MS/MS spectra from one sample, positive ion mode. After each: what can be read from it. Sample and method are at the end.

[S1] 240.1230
{"x": [222.9055, 208.0086, 194.1176, 176.1065, 148.1121, 138.0551, 126.0550, 120.0810, 113.0599, 110.0604, 95.0496, 94.0656, 82.0657, 67.0549], "int": [3, 3, 67, 3, 37, 100, 3, 3, 16, 53, 8, 24, 48, 6], "ion": ["", "", "C11H16NO2+", "", "C10H14N+", "C7H8NO2+", "", "", "C6H9O2+", "C6H8NO+", "C6H7O+", "C6H8N+", "C5H8N+", "C5H7+"]}
Call: Ion C12H18NO4+, likely [M+H]+ of C12H17NO4; structure open. Retention 186 s.

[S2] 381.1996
{"x": [381.1994, 303.3417, 268.1153, 268.0815, 267.1678, 250.1052, 218.0797, 218.0534, 159.0677, 158.0602, 155.0317, 154.0840, 137.0202, 108.0786], "int": [100, 3, 95, 3, 66, 6, 17, 5, 9, 4, 18, 35, 4, 4], "ion": ["C17H30N2NaO6+ (precursor)", "", "C11H19NNaO5+", "", "C12H24N2NaO3+", "C11H17NNaO4+", "C10H13NNaO3+", "", "", "C10H8NO+", "C5H8NaO4+", "C6H13NNaO2+", "C2H5N2O5+", "C5H11NNa+"]}
Call: Ion C17H30N2NaO6+, likely [M+Na]+ of C17H30N2O6; structure open. Class: Carboxylic acids and derivatives. Retention 188 s.
Candidates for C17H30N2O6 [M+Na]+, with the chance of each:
CC(C)CC(NC(=O)C(CC(C)C)NC(=O)CCCC(=O)O)C(=O)O (in silico): 0.14
CCC(C)C(NC(=O)C(CC(C)C)NC(=O)CCCC(=O)O)C(=O)O (in silico): 0.03
none of these: 0.83

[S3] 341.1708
{"x": [341.1701, 297.1445, 295.1648, 182.0812, 166.0862, 166.0499, 164.0708, 154.0861, 140.0706, 138.0548, 126.0550, 114.0550, 112.0760, 86.0970], "int": [37, 10, 17, 100, 33, 9, 16, 19, 24, 7, 17, 7, 8, 38], "ion": ["C16H25N2O6+ (precursor)", "C14H21N2O5+", "", "C9H12NO3+", "C9H12NO2+", "C8H8NO3+", "C9H10NO2+", "C8H12NO2+", "C7H10NO2+", "C7H8NO2+", "C6H8NO2+", "C5H8NO2+", "C6H10NO+", "C5H12N+"]}
Call: Composition C16H25N2O6+; not identified further. Class: Carboxylic acids and derivatives. Retention 188 s.

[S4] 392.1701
{"x": [392.1682, 374.1584, 346.1651, 302.1376, 290.1353, 290.1022, 286.1429, 256.1337, 244.1322, 202.0863, 188.0708, 103.0394, 86.0972, 74.0971], "int": [25, 5, 100, 6, 6, 32, 9, 10, 14, 8, 18, 19, 7, 8], "ion": ["C20H26NO7+ (precursor)", "", "C19H24NO5+", "", "", "C15H16NO5+", "", "C16H18NO2+", "", "C12H12NO2+", "C11H10NO2+", "C4H7O3+", "C5H12N+", "C4H12N+"]}
Call: Ion C20H26NO7+, likely [M+H]+ of C20H25NO7; structure open. Retention 189 s.

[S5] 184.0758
{"x": [184.0760, 165.9211, 156.0808, 155.0725, 129.0701, 128.0622, 86.0970, 72.0812, 60.0587, 57.0705, 55.0551], "int": [8, 3, 100, 5, 79, 12, 7, 8, 3, 4, 3], "ion": ["C12H10NO+ (precursor)", "", "C11H10N+", "", "C10H9+", "C10H8+•", "", "", "", "", ""]}
Call: Composition C12H10NO+; not identified further. Retention 194 s.

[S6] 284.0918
{"x": [284.0913, 266.0819, 256.0963, 238.0862, 228.1013, 210.0911, 200.0699, 182.0968, 172.0758, 144.0446, 139.0392, 130.0652, 127.0390, 111.0443], "int": [17, 37, 13, 100, 12, 51, 18, 27, 81, 19, 52, 15, 21, 34], "ion": ["C16H14NO4+ (precursor)", "C16H12NO3+", "", "C15H12NO2+", "", "C14H12NO+", "", "C13H12N+", "C11H10NO+", "C9H6NO+", "C7H7O3+", "C9H8N+", "C6H7O3+", "C6H7O2+"]}
Call: Composition C16H14NO4+; not identified further. Class: Indoles and derivatives. Retention 195 s.

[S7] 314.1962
{"x": [296.1852, 254.1382, 212.1275, 210.1123, 206.1537, 194.1176, 192.1019, 180.1020, 176.1069, 164.1071, 140.0707, 138.0913, 86.0969, 69.0704], "int": [10, 19, 12, 29, 15, 16, 21, 8, 16, 39, 10, 100, 14, 18], "ion": ["", "", "", "C11H16NO3+", "C13H20NO+", "C11H16NO2+", "", "C10H14NO2+", "", "C10H14NO+", "C7H10NO2+", "C8H12NO+", "C5H12N+", "C5H9+"]}
Call: Ion C16H28NO5+, likely [M+H]+ of C16H27NO5; structure open. Retention 196 s.

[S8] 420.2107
{"x": [420.2103, 323.1575, 321.1421, 307.1263, 277.1509, 237.1211, 224.0887, 222.0960, 178.0841, 149.0233, 138.0524, 85.1017, 71.0861, 57.0704], "int": [100, 57, 6, 6, 5, 9, 13, 7, 7, 8, 20, 5, 11, 7], "ion": ["C19H31N3NaO6+ (precursor)", "C14H24N2NaO5+", "C14H22N2NaO5+", "C13H20N2NaO5+", "", "C10H18N2NaO3+", "C6H14N3O6+", "", "C8H13NNaO2+", "C8H5O3+", "C5H9NNaO2+", "C6H13+", "C5H11+", "C4H9+"]}
Call: Ion C19H31N3NaO6+, likely [M+Na]+ of C19H31N3O6; structure open. Class: Carboxylic acids and derivatives. Retention 197 s.

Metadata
The study covers: Botrytis cinerea, Bacillus subtilis
Instrument: Q Exactive HF
Preparation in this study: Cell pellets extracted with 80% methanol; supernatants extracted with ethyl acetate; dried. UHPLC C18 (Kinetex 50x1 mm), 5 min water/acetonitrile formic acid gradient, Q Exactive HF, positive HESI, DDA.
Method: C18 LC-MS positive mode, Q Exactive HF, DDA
Data set: Botrytis-Bacillus - Interaction
